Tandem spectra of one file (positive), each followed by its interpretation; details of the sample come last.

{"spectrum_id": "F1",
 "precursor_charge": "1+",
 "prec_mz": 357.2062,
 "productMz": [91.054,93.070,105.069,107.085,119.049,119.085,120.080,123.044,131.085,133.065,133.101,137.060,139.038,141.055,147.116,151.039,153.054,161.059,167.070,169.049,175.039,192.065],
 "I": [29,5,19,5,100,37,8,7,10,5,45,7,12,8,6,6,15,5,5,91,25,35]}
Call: Ion formula C22H29O4+; adduct and structure open. Class: Prenol lipids. Confidence 1.00. Elutes at 8.8 min.
Candidates for C22H28O4 [M+H]+, with the chance of each: C=C1CCCC23OC4=C(CC2(C)C(C)CCC13C)C(=O)C(OC)=CC4=O 6%; Neodactyloquinone, C=C1CCCC2C1(C)CCC1(C)CC3=C(OC21C)C(=O)C=C(OC)C3=O 4%; C=C1CCCC2=C1C(C)CC(C)C2(C)CC1=C(O)C(=O)C=C(OC)C1=O 4%; COC1=CC(=O)C2=C(CC3(C)C(C)CCC45CC4(C)CCCC35O2)C1=O 3%; other 83%
Peak formulas, by exact mass: 175.039: C10H7O3+; 169.049: C8H9O4+; 167.070: C9H11O3+; 161.059: C10H9O2+; 153.054: C8H9O3+; 151.039: C8H7O3+; 147.116: C11H15+; 141.055: C7H9O3+; 139.038: C7H7O3+; 137.060: C8H9O2+; 133.101: C10H13+; 133.065: C9H9O+; 131.085: C10H11+; 123.044: C7H7O2+; 119.085: C9H11+; 119.049: C8H7O+; 107.085: C8H11+; 105.069: C8H9+; 93.070: C7H9+; 91.054: C7H7+

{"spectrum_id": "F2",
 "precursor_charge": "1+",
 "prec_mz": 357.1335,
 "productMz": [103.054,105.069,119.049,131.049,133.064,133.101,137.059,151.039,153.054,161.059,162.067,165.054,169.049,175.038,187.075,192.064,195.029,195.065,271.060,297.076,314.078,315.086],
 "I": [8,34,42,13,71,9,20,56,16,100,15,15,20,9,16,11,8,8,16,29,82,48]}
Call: Ion formula C20H21O6+; adduct and structure open. Confidence 0.99. Elutes at 8.9 min.
Peak formulas, by exact mass: 315.086: C17H15O6+ loss of C3H6; 314.078: C17H14O6+•; 297.076: C17H13O5+ loss of C3H8O; 271.060: C15H11O5+ loss of C5H10O; 195.065: C10H11O4+; 195.029: C9H7O5+; 187.075: C12H11O2+; 175.038: C10H7O3+; 169.049: C8H9O4+; 165.054: C9H9O3+; 162.067: C10H10O2+•; 161.059: C10H9O2+; 153.054: C8H9O3+; 151.039: C8H7O3+; 137.059: C8H9O2+; 133.101: C10H13+; 133.064: C9H9O+; 131.049: C9H7O+; 119.049: C8H7O+; 105.069: C8H9+; 103.054: C8H7+

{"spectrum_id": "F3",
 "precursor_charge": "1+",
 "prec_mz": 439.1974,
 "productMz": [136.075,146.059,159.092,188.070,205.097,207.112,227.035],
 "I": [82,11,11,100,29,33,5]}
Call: Ion C23H27N4O5+, likely [M+H]+ of C23H26N4O5; structure open. Class: Polypeptides. Confidence 0.98. Elutes at 9.0 min.
Candidates for C23H26N4O5 [M+H]+, with the chance of each: CC(N)C(=O)NC(Cc1ccc(O)cc1)C(=O)NC(Cc1c[nH]c2ccccc12)C(=O)O 44%; other 56%
Peak formulas, by exact mass: 207.112: C11H15N2O2+; 205.097: C11H13N2O2+; 188.070: C11H10NO2+; 159.092: C10H11N2+; 146.059: C9H8NO+; 136.075: C8H10NO+

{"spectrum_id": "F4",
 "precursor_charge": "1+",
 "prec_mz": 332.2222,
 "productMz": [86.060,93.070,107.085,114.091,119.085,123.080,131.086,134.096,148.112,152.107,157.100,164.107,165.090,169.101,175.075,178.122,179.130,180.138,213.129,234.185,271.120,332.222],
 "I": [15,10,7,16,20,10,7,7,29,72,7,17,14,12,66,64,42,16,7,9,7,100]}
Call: Ion formula C20H30NO3+; adduct and structure open. Confidence 0.99. Elutes at 9.0 min.
Peak formulas, by exact mass: 332.222: C20H30NO3+ precursor; 234.185: C15H24NO+ loss of C5H6O2; 180.138: C11H18NO+; 179.130: C11H17NO+•; 178.122: C11H16NO+; 175.075: C11H11O2+; 169.101: C13H13+; 165.090: C10H13O2+; 164.107: C10H14NO+; 157.100: C12H13+; 152.107: C9H14NO+; 148.112: C10H14N+; 134.096: C9H12N+; 131.086: C10H11+; 123.080: C8H11O+; 119.085: C9H11+; 114.091: C6H12NO+; 107.085: C8H11+; 93.070: C7H9+; 86.060: C4H8NO+

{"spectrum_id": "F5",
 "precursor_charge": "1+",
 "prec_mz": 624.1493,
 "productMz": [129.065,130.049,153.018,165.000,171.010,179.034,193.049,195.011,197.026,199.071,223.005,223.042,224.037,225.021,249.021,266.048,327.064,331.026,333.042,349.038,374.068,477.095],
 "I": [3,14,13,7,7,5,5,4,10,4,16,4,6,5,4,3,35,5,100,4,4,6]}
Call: Ion formula C26H30N3O13S+; adduct and structure open. Class: Carboxylic acids and derivatives. Confidence 0.95. Elutes at 9.0 min.
Peak formulas, by exact mass: 477.095: C21H21N2O9S+; 331.026: C16H11O6S+; 249.021: C12H9O4S+; 225.021: C10H9O4S+; 224.037: C10H10NO3S+; 223.005: C10H7O4S+; 197.026: C9H9O3S+; 193.049: C10H9O4+; 179.034: C9H7O4+; 171.010: C7H7O3S+; 165.000: C8H5O2S+; 153.018: C7H5O4+; 130.049: C5H8NO3+

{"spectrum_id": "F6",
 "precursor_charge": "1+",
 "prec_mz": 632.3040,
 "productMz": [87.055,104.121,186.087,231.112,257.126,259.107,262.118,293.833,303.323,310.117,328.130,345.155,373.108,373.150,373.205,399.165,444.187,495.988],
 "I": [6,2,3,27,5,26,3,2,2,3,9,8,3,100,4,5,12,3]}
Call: Unknown. Elutes at 9.2 min.

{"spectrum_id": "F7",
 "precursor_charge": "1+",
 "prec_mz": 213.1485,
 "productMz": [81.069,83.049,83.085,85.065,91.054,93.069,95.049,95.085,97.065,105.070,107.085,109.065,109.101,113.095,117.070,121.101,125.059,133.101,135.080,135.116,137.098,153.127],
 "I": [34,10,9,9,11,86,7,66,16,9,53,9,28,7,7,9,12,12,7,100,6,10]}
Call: Ion formula C12H21O3+; adduct and structure open. Confidence 1.00. Elutes at 9.3 min.
Peak formulas, by exact mass: 153.127: C10H17O+ loss of C2H4O2; 135.116: C10H15+ loss of C2H6O3; 135.080: C9H11O+ loss of C3H10O2; 133.101: C10H13+ loss of C2H8O3; 125.059: C7H9O2+ loss of C5H12O; 121.101: C9H13+ loss of C3H8O3; 117.070: C9H9+ loss of C3H12O3; 113.095: C7H13O+; 109.101: C8H13+; 109.065: C7H9O+; 107.085: C8H11+; 105.070: C8H9+; 97.065: C6H9O+; 95.085: C7H11+; 95.049: C6H7O+; 93.069: C7H9+; 91.054: C7H7+; 85.065: C5H9O+; 83.085: C6H11+; 83.049: C5H7O+; 81.069: C6H9+

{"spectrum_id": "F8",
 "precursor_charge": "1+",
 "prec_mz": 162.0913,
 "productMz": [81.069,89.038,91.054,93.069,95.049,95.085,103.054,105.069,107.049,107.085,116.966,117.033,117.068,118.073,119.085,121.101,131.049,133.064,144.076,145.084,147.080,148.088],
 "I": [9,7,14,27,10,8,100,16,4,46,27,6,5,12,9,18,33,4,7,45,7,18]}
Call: Ion formula C10H12NO+; adduct and structure open. Confidence 0.98. Elutes at 9.3 min.
Peak formulas, by exact mass: 133.064: C9H9O+ loss of CH3N; 131.049: C9H7O+ loss of CH5N; 119.085: C9H11+ loss of HNCO; 117.033: C8H5O+ loss of C2H7N; 107.085: C8H11+ loss of C2HNO; 107.049: C7H7O+ loss of C3H5N; 105.069: C8H9+ loss of C2H3NO; 103.054: C8H7+ loss of C2H5NO; 95.085: C7H11+ loss of C3HNO; 95.049: C6H7O+ loss of C4H5N; 93.069: C7H9+ loss of C3H3NO; 91.054: C7H7+ loss of C3H5NO; 89.038: C7H5+ loss of C3H7NO; 81.069: C6H9+ loss of C4H3NO

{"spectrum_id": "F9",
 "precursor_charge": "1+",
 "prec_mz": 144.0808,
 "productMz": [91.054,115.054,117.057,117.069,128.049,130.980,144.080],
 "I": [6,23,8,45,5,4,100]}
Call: Ion formula C10H10N+; adduct and structure open. Confidence 1.00. Elutes at 9.3 min.
Peak formulas, by exact mass: 144.080: C10H10N+ precursor; 128.049: C9H6N+ loss of CH4; 117.069: C9H9+ loss of HCN; 117.057: C8H7N+•; 115.054: C9H7+ loss of CH3N; 91.054: C7H7+ loss of C3H3N

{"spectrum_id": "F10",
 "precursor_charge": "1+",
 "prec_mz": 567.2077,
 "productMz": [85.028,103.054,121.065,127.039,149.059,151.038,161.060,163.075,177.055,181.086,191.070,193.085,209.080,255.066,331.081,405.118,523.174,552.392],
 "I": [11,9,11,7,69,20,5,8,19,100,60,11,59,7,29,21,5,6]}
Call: Ion formula C27H35O13+; adduct and structure open. Confidence 0.99. Elutes at 9.4 min.
Peak formulas, by exact mass: 209.080: C11H13O4+; 193.085: C11H13O3+; 191.070: C11H11O3+; 181.086: C10H13O3+; 177.055: C10H9O3+; 163.075: C10H11O2+; 161.060: C10H9O2+; 151.038: C8H7O3+; 149.059: C9H9O2+; 127.039: C6H7O3+; 121.065: C8H9O+; 103.054: C8H7+; 85.028: C4H5O2+

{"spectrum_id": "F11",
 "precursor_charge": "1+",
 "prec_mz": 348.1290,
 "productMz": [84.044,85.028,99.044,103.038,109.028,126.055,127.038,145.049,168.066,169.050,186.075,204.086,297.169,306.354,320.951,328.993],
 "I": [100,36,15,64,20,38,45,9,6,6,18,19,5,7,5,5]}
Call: Ion formula C14H22NO9+; adduct and structure open. Class: Organooxygen compounds. Confidence 0.98. Elutes at 9.4 min.
Peak formulas, by exact mass: 204.086: C8H14NO5+; 186.075: C8H12NO4+; 168.066: C8H10NO3+; 145.049: C6H9O4+; 127.038: C6H7O3+; 126.055: C6H8NO2+; 109.028: C6H5O2+; 103.038: C4H7O3+; 99.044: C5H7O2+; 85.028: C4H5O2+; 84.044: C4H6NO+

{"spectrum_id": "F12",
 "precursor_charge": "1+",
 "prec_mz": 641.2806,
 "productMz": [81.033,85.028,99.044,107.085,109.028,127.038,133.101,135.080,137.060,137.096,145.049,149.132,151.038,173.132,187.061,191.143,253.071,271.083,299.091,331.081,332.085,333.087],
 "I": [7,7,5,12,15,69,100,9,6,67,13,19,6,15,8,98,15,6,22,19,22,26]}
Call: Ion formula C31H45O14+; adduct and structure open. Confidence 0.94. Elutes at 9.4 min.
Peak formulas, by exact mass: 331.081: C17H15O7+; 253.071: C12H13O6+; 191.143: C13H19O+; 173.132: C13H17+; 151.038: C8H7O3+; 149.132: C11H17+; 145.049: C6H9O4+; 137.096: C9H13O+; 137.060: C8H9O2+; 135.080: C9H11O+; 133.101: C10H13+; 127.038: C6H7O3+; 109.028: C6H5O2+; 107.085: C8H11+; 99.044: C5H7O2+; 85.028: C4H5O2+; 81.033: C5H5O+

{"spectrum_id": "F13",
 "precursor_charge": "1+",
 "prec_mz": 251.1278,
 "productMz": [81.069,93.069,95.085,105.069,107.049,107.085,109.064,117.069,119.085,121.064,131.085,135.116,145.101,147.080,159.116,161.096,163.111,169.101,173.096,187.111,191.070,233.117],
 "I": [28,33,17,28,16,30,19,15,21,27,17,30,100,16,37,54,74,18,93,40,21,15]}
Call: Ion formula C14H19O4+; adduct and structure open. Confidence 1.00. Elutes at 9.4 min.
Peak formulas, by exact mass: 233.117: C14H17O3+ loss of H2O; 191.070: C11H11O3+ loss of C3H8O; 187.111: C13H15O+ loss of CH2O2 + H2O; 173.096: C12H13O+ loss of C2H6O3; 169.101: C13H13+ loss of CH6O4; 163.111: C11H15O+ loss of C3H4O3; 161.096: C11H13O+ loss of C3H6O3; 159.116: C12H15+ loss of C2H4O4; 147.080: C10H11O+; 145.101: C11H13+; 135.116: C10H15+; 131.085: C10H11+; 121.064: C8H9O+; 119.085: C9H11+; 117.069: C9H9+; 109.064: C7H9O+; 107.085: C8H11+; 107.049: C7H7O+; 105.069: C8H9+; 95.085: C7H11+; 93.069: C7H9+; 81.069: C6H9+

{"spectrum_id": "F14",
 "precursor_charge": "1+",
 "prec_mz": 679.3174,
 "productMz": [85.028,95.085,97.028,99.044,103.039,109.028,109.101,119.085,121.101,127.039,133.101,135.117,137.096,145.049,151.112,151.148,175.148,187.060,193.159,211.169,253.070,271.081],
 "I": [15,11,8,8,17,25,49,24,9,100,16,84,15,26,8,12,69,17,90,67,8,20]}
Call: Ion C31H51O16+, likely [M+H]+ of C31H50O16; structure open. Confidence 0.89. Elutes at 9.5 min.
Peak formulas, by exact mass: 271.081: C12H15O7+; 253.070: C12H13O6+; 211.169: C13H23O2+; 193.159: C13H21O+; 187.060: C8H11O5+; 175.148: C13H19+; 151.148: C11H19+; 151.112: C10H15O+; 145.049: C6H9O4+; 137.096: C9H13O+; 135.117: C10H15+; 133.101: C10H13+; 127.039: C6H7O3+; 121.101: C9H13+; 119.085: C9H11+; 109.101: C8H13+; 109.028: C6H5O2+; 103.039: C4H7O3+; 99.044: C5H7O2+; 97.028: C5H5O2+; 95.085: C7H11+; 85.028: C4H5O2+

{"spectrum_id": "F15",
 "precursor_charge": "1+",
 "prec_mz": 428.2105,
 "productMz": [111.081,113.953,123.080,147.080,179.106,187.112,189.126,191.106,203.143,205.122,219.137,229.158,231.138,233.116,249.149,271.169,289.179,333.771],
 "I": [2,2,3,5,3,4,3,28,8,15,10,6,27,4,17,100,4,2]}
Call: No annotation. Elutes at 9.6 min.

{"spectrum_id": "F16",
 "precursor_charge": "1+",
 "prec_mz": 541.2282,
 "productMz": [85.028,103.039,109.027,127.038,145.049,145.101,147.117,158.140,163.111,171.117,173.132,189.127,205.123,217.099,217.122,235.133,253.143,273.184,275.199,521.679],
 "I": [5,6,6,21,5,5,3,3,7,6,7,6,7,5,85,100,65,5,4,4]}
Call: Ion formula C26H37O12+; adduct and structure open. Class: Saccharolipids. Confidence 1.00. Elutes at 9.7 min.
Peak formulas, by exact mass: 275.199: C18H27O2+; 273.184: C18H25O2+; 253.143: C14H21O4+; 235.133: C14H19O3+; 217.122: C14H17O2+; 205.123: C13H17O2+; 189.127: C13H17O+; 173.132: C13H17+; 171.117: C13H15+; 163.111: C11H15O+; 145.101: C11H13+; 145.049: C6H9O4+; 127.038: C6H7O3+; 109.027: C6H5O2+; 103.039: C4H7O3+; 85.028: C4H5O2+

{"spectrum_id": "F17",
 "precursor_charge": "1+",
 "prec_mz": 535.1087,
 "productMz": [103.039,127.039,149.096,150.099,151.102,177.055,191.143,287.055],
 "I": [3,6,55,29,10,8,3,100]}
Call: Ion formula C24H23O14+; adduct and structure open. Confidence 1.00. Elutes at 9.7 min.
Peak formulas, by exact mass: 287.055: C15H11O6+; 177.055: C10H9O3+; 149.096: C10H13O+; 127.039: C6H7O3+

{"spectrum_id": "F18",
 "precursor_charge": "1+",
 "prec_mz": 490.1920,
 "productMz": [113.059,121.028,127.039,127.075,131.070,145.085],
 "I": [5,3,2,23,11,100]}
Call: Ion C21H32NO12+, likely [M+NH4]+ of C21H28O12; structure open. Confidence 0.89. Elutes at 9.8 min.
Peak formulas, by exact mass: 145.085: C7H13O3+; 131.070: C6H11O3+; 127.075: C7H11O2+; 113.059: C6H9O2+

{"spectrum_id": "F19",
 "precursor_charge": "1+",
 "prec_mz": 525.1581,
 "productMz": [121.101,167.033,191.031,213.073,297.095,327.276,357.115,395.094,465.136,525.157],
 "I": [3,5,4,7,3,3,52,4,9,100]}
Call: Ion C22H30NaO13+, likely [M+Na]+ of C22H30O13; structure open. Confidence 0.95. Elutes at 9.9 min.
Peak formulas, by exact mass: 525.157: C22H30NaO13+ precursor; 465.136: C20H26NaO11+ loss of C2H4O2; 395.094: C16H20NaO10+; 357.115: C14H22NaO9+; 297.095: C14H17O7+; 213.073: C8H14NaO5+; 191.031: C8H8NaO4+; 167.033: C8H7O4+; 121.101: C9H13+

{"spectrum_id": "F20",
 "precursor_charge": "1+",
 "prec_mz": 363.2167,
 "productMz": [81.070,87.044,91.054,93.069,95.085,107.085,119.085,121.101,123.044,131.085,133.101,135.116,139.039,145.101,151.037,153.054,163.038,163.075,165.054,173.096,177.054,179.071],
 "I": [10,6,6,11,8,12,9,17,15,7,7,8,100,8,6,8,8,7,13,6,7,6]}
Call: Ion formula C21H31O5+; adduct and structure open. Confidence 1.00. Elutes at 9.9 min.
Peak formulas, by exact mass: 177.054: C10H9O3+; 173.096: C12H13O+; 165.054: C9H9O3+; 163.075: C10H11O2+; 163.038: C9H7O3+; 153.054: C8H9O3+; 145.101: C11H13+; 139.039: C7H7O3+; 135.116: C10H15+; 133.101: C10H13+; 131.085: C10H11+; 123.044: C7H7O2+; 121.101: C9H13+; 119.085: C9H11+; 107.085: C8H11+; 95.085: C7H11+; 93.069: C7H9+; 91.054: C7H7+; 87.044: C4H7O2+; 81.070: C6H9+

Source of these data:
Sample origin: Sorghum bicolor
Mass spectrometer: Orbitrap Fusion
Strain: accession PI29
Method: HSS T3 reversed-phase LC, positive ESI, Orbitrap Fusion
Material: root
Project: Sorghum Root Metabolomics
